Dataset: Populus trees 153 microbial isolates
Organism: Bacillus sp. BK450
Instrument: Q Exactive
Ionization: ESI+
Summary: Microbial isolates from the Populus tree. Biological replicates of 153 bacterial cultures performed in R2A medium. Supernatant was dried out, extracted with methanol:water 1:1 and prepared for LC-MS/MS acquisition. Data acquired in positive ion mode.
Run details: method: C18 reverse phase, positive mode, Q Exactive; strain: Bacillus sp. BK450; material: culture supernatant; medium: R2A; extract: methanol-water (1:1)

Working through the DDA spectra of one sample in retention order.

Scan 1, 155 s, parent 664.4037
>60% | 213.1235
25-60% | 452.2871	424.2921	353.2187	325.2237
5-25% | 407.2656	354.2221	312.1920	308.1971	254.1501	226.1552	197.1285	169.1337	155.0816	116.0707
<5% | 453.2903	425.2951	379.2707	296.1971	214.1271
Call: Likely formula C32H53N7O8 ([M+H]+, ion C32H54N7O8+).
Peak assignments: 116.0707: C5H10NO2+; 155.0816: C7H11N2O2+; 169.1337: C9H17N2O+; 197.1285: C10H17N2O2+; 213.1235: C10H17N2O3+; 226.1552: C11H20N3O2+; 254.1501: C12H20N3O3+; 296.1971: C15H26N3O3+; 308.1971: C16H26N3O3+; 312.1920: C15H26N3O4+; 452.2871: C22H38N5O5+

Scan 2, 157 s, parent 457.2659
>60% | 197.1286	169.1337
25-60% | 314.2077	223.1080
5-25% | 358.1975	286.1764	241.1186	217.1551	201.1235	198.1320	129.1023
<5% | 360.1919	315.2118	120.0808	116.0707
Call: Likely formula C21H36N4O7 ([M+H]+, ion C21H37N4O7+).
Chance of each structure for C21H36N4O7 [M+H]+: 0.10 CC(=O)NC(C(=O)N1CCCC1C(=O)NC(C(=O)NC(C(=O)O)C(C)C)C(C)C)C(C)O (in silico); 0.90 other
Peak assignments: 116.0707: C5H10NO2+; 169.1337: C9H17N2O+; 197.1286: C10H17N2O2+; 201.1235: C9H17N2O3+; 217.1551: C10H21N2O3+; 223.1080: C11H15N2O3+; 241.1186: C11H17N2O4+; 286.1764: C13H24N3O4+; 314.2077: C15H28N3O4+; 358.1975: C16H28N3O6+; 360.1919: C19H26N3O4+

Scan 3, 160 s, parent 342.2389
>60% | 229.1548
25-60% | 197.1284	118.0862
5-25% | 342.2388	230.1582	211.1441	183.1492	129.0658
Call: [M+H]+ of C17H31N3O4: diprotin A, CCC(C)C(N)C(=O)N1CCCC1C(=O)NC(C(=O)O)C(C)CC, or an isomer much like it.
Chance of each structure for C17H31N3O4 [M+H]+: 0.18 diprotin A, CCC(C)C(N)C(=O)N1CCCC1C(=O)NC(C(=O)O)C(C)CC; 0.07 Leu-Pro-Ile, CCC(C)C(NC(=O)C1CCCN1C(=O)C(N)CC(C)C)C(=O)O; 0.06 Ile-Pro-Leu, CCC(C)C(N)C(=O)N1CCCC1C(=O)NC(CC(C)C)C(=O)O; 0.05 Leu-Pro-Leu, CC(C)CC(N)C(=O)N1CCCC1C(=O)NC(CC(C)C)C(=O)O; 0.64 other
Peak assignments: 118.0862: C5H12NO2+; 129.0658: C5H9N2O2+; 183.1492: C10H19N2O+; 197.1284: C10H17N2O2+; 211.1441: C11H19N2O2+; 229.1548: C11H21N2O3+; 342.2388: C17H32N3O4+ (precursor)

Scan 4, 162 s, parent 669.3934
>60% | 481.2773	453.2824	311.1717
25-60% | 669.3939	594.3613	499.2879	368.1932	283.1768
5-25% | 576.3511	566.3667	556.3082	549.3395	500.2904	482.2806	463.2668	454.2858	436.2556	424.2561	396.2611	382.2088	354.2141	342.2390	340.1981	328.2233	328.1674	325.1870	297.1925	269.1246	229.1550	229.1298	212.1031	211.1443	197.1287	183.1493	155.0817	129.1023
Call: Likely formula C30H52N8O9 ([M+H]+, ion C30H53N8O9+).
Peak assignments: 155.0817: C7H11N2O2+; 183.1493: C10H19N2O+; 197.1287: C10H17N2O2+; 211.1443: C11H19N2O2+; 212.1031: C9H14N3O3+; 229.1298: C9H17N4O3+; 229.1550: C11H21N2O3+; 269.1246: C11H17N4O4+; 283.1768: C13H23N4O3+; 297.1925: C14H25N4O3+; 311.1717: C14H23N4O4+; 328.2233: C16H30N3O4+; 354.2141: C16H28N5O4+; 481.2773: C22H37N6O6+; 499.2879: C22H39N6O7+; 549.3395: C27H45N6O6+; 556.3082: C24H42N7O8+; 566.3667: C27H48N7O6+; 576.3511: C28H46N7O6+; 594.3613: C28H48N7O7+; 669.3939: C30H53N8O9+ (precursor)

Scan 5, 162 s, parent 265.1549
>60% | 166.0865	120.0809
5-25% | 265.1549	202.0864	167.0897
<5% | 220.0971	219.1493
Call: Likely formula C14H20N2O3 ([M+H]+, ion C14H21N2O3+).
Chance of each structure for C14H20N2O3 [M+H]+: 0.14 Valylphenylalanine, CC(C)C(N)C(=O)NC(Cc1ccccc1)C(=O)O; 0.04 2-(5-aminopentanoylamino)-3-phenylpropanoic acid, NCCCCC(=O)NC(Cc1ccccc1)C(=O)O; 0.82 other
Peak assignments: 166.0865: C9H12NO2+; 202.0864: C12H12NO2+; 219.1493: C13H19N2O+; 220.0971: C12H14NO3+; 265.1549: C14H21N2O3+ (precursor)

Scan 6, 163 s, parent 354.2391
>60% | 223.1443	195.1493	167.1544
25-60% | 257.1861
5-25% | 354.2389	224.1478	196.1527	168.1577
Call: Likely formula C18H31N3O4 ([M+H]+, ion C18H32N3O4+).
Peak assignments: 167.1544: C10H19N2+; 195.1493: C11H19N2O+; 223.1443: C12H19N2O2+; 257.1861: C13H25N2O3+; 354.2389: C18H32N3O4+ (precursor)

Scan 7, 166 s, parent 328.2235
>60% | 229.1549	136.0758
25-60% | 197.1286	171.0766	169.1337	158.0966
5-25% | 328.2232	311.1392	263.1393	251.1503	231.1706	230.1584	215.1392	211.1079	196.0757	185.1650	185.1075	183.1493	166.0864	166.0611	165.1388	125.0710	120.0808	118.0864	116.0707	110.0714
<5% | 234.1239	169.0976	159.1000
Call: Likely formula C16H29N3O4 ([M+H]+, ion C16H30N3O4+).
Peak assignments: 110.0714: C5H8N3+; 116.0707: C5H10NO2+; 118.0864: C5H12NO2+; 125.0710: C6H9N2O+; 136.0758: C8H10NO+; 158.0966: C11H12N+; 165.1388: C10H17N2+; 166.0611: C7H8N3O2+; 166.0864: C9H12NO2+; 169.0976: C8H13N2O2+; 169.1337: C9H17N2O+; 171.0766: C7H11N2O3+; 183.1493: C10H19N2O+; 185.1650: C10H21N2O+; 197.1286: C10H17N2O2+; 211.1079: C10H15N2O3+; 215.1392: C10H19N2O3+; 229.1549: C11H21N2O3+; 231.1706: C11H23N2O3+; 328.2232: C16H30N3O4+ (precursor)

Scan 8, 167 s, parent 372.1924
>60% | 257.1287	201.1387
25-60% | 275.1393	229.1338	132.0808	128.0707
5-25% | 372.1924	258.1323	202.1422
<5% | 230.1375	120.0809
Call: Likely formula C20H25N3O4 ([M+H]+, ion C20H26N3O4+).
Peak assignments: 128.0707: C6H10NO2+; 132.0808: C9H10N+; 201.1387: C13H17N2+; 229.1338: C14H17N2O+; 257.1287: C15H17N2O2+; 275.1393: C15H19N2O3+; 372.1924: C20H26N3O4+ (precursor)

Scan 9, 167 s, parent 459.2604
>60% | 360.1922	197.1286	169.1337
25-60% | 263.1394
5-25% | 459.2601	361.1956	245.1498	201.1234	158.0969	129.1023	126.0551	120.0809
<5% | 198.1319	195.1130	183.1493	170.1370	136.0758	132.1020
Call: Likely formula C24H34N4O5 ([M+H]+, ion C24H35N4O5+).
Chance of each structure for C24H34N4O5 [M+H]+: 0.23 CC(C)C(N)C(=O)N1CCCC1C(=O)N1CCCC1C(=O)NC(Cc1ccccc1)C(=O)O (in silico); 0.77 other
Peak assignments: 126.0551: C6H8NO2+; 132.1020: C6H14NO2+; 136.0758: C8H10NO+; 158.0969: C11H12N+; 169.1337: C9H17N2O+; 183.1493: C10H19N2O+; 195.1130: C10H15N2O2+; 197.1286: C10H17N2O2+; 201.1234: C9H17N2O3+; 245.1498: C11H21N2O4+; 263.1394: C14H19N2O3+; 360.1922: C19H26N3O4+; 459.2601: C24H35N4O5+ (precursor)

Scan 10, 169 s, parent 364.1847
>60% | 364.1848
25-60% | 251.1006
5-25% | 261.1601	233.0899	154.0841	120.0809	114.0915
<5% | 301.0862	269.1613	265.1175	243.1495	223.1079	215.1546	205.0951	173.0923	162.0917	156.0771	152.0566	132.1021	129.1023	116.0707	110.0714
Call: Likely formula C16H27N3O5 ([M+Na]+, ion C16H27N3NaO5+).
Peak assignments: 110.0714: C5H8N3+; 114.0915: C6H12NO+; 116.0707: C5H10NO2+; 132.1021: C6H14NO2+; 154.0841: C6H13NNaO2+; 156.0771: C6H10N3O2+; 162.0917: C10H12NO+; 173.0923: C7H13N2O3+; 205.0951: C9H14N2NaO2+; 215.1546: C14H19N2+; 223.1079: C11H15N2O3+; 233.0899: C10H14N2NaO3+; 243.1495: C15H19N2O+; 251.1006: C10H16N2NaO4+; 261.1601: C15H21N2O2+; 265.1175: C13H17N2O4+; 364.1848: C16H27N3NaO5+ (precursor)

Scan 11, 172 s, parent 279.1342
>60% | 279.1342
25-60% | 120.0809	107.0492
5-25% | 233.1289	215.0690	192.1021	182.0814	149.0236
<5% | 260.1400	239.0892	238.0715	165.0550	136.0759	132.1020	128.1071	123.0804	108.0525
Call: Ion formula probably C14H19N2O4+. Likely class: Carboxylic acids and derivatives.
Peak assignments: 107.0492: C7H7O+; 123.0804: C8H11O+; 128.1071: C7H14NO+; 132.1020: C6H14NO2+; 136.0759: C8H10NO+; 149.0236: C8H5O3+; 165.0550: C9H9O3+; 182.0814: C9H12NO3+; 192.1021: C11H14NO2+; 233.1289: C13H17N2O2+; 279.1342: C14H19N2O4+ (precursor)

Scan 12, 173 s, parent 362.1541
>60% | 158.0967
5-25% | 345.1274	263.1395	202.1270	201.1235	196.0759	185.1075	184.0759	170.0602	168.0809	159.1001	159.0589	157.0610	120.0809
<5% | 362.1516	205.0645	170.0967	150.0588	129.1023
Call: Likely formula C18H23N3O3S ([M+H]+, ion C18H24N3O3S+).
Chance of each structure for C18H23N3O3S [M+H]+: 0.18 CSCCC(NC(=O)C1Cc2c([nH]c3ccccc23)C(C)N1)C(=O)O (in silico); 0.82 other
Peak assignments: 150.0588: C5H12NO2S+; 157.0610: C6H9N2O3+; 158.0967: C11H12N+; 159.0589: C6H11N2OS+; 170.0967: C12H12N+; 185.1075: C12H13N2+; 201.1235: C9H17N2O3+; 202.1270: C10H20NOS+; 263.1395: C14H19N2O3+; 345.1274: C18H21N2O3S+; 362.1516: C18H24N3O3S+ (precursor)
